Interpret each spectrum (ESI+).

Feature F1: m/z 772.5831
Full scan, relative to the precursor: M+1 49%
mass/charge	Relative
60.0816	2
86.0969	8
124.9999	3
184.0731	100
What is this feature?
Ion formula C43H83NO8P+; adduct and structure open. Class: Glycerophospholipids. Estimated probability 1.00. Elutes at 3.0 min. Collision energy 30.
Peak formulas, by exact mass: 184.0731 C5H15NO4P+; 86.0969 C5H12N+

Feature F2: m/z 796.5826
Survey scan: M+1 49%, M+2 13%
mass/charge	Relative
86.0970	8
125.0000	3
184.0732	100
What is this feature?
Ion formula C45H83NO8P+; adduct and structure open. Class: Glycerophospholipids. Estimated probability 0.94. Elutes at 3.0 min. Collision energy 30.
Peak formulas, by exact mass: 184.0732 C5H15NO4P+; 86.0970 C5H12N+

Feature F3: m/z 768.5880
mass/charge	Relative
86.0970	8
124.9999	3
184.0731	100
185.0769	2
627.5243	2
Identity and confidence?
Ion formula C44H83NO7P+; adduct and structure open. Class: Glycerophospholipids. Estimated probability 0.96. Elutes at 3.0 min. Collision energy 30.
Peak formulas, by exact mass: 184.0731 C5H15NO4P+; 86.0970 C5H12N+

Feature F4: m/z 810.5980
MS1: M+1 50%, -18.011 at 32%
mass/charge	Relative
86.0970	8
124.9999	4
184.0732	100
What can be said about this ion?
Ion C46H85NO8P+, likely [M+H]+ of C46H84NO8P; structure open. Estimated probability 0.93. Elutes at 3.0 min. Collision energy 30.
Peak formulas, by exact mass: 184.0732 C5H15NO4P+; 86.0970 C5H12N+

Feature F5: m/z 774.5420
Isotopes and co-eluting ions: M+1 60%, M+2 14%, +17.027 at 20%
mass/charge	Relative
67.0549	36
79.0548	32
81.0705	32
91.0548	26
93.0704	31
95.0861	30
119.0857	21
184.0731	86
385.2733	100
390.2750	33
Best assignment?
Ion formula C45H77NO7P+; adduct and structure open. Class: Glycerophospholipids. Estimated probability 0.94. Elutes at 3.0 min. Collision energy 30.
Peak formulas, by exact mass: 385.2733 C18H42O6P+; 184.0731 C5H15NO4P+; 119.0857 C9H11+; 95.0861 C7H11+; 93.0704 C7H9+; 91.0548 C7H7+; 81.0705 C6H9+; 79.0548 C6H7+; 67.0549 C5H7+

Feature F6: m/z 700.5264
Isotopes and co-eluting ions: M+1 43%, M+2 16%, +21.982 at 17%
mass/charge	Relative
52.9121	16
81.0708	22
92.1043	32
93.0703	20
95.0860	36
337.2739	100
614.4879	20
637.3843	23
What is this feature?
Ion formula C39H75NO7P+; adduct and structure open. Class: Glycerophospholipids. Estimated probability 0.97. Elutes at 3.0 min. Collision energy 30.
Peak formulas, by exact mass: 337.2739 C21H37O3+; 95.0860 C7H11+; 93.0703 C7H9+; 81.0708 C6H9+

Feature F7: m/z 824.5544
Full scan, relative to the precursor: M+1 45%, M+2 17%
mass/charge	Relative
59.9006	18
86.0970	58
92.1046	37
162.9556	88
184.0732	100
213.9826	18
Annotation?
[M+K]+ of PC 36:2, C44H84NO8P. Another ion of the same compound would help confirm this. Estimated probability 0.92. Elutes at 3.1 min. Collision energy 30.
Peak formulas, by exact mass: 162.9556 C2H5KO4P+; 86.0970 C5H12N+

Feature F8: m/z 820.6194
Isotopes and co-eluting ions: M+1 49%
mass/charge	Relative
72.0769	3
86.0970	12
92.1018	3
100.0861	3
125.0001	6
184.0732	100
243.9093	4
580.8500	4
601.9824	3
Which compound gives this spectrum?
[M+H]+ of PC O-40:6, C48H86NO7P (rule-based lipid annotation). Sum composition; the individual chains are not resolved. Elutes at 3.1 min. Collision energy 30.
Peak formulas, by exact mass: 184.0732 C5H15NO4P+; 125.0001 C2H6O4P+; 86.0970 C5H12N+

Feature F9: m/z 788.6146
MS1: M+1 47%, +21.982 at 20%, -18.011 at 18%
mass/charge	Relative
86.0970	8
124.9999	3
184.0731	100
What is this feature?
[M+H]+ of PC 36:1, C44H86NO8P (rule-based lipid annotation). Elutes at 3.1 min. Collision energy 30.
Peak formulas, by exact mass: 184.0731 C5H15NO4P+; 86.0970 C5H12N+

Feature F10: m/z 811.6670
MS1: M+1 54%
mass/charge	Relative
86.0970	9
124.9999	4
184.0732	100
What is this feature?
Lipid: SM 42:3;O2 (C47H91N2O6P, [M+H]+). Elutes at 3.1 min. Collision energy 30.
Peak formulas, by exact mass: 184.0732 C5H15NO4P+; 86.0970 C5H12N+

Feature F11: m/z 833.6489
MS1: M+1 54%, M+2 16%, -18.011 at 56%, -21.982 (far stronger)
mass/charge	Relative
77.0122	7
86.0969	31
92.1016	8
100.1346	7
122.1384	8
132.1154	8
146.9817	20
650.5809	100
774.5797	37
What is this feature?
Ion C47H91N2NaO6P+, likely [M+Na]+ of C47H91N2O6P; structure open. Estimated probability 0.97. Elutes at 3.1 min. Collision energy 30.
Peak formulas, by exact mass: 774.5797 C44H82NNaO6P+ loss of C3H9N; 146.9817 C2H5NaO4P+; 86.0969 C5H12N+; 77.0122 C2H2N2Na+

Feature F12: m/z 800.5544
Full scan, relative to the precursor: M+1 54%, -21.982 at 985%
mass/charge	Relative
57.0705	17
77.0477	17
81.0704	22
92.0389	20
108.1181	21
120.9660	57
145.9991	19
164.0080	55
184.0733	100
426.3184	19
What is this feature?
Ion formula C45H80NNaO7P+; adduct and structure open. Class: Glycerophospholipids. Another ion of the same compound would help confirm this. Estimated probability 0.98. Elutes at 3.1 min. Collision energy 30.
Peak formulas, by exact mass: 164.0080 C2H8NNaO4P+; 145.9991 C2H6NNaO3P+; 81.0704 C6H9+; 57.0705 C4H9+

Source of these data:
Sample origin: Homo sapiens
Mass spectrometer: Thermo Q Exactive Orbitrap
Study design: Human CD34+ derived erythroid cells were CRISPR edited to delete GLUT1 (SLC2A1) or given a non-targeting guide, then differentiated into reticulocytes. Metabolomics and lipidomics were run to find metabolic changes from GLUT1 absence.
Run details: extract: MeOH:MeCN:H2O (5:3:2); method: lipidomics, positive mode; material: cultured CD34+-derived reticulocytes
Data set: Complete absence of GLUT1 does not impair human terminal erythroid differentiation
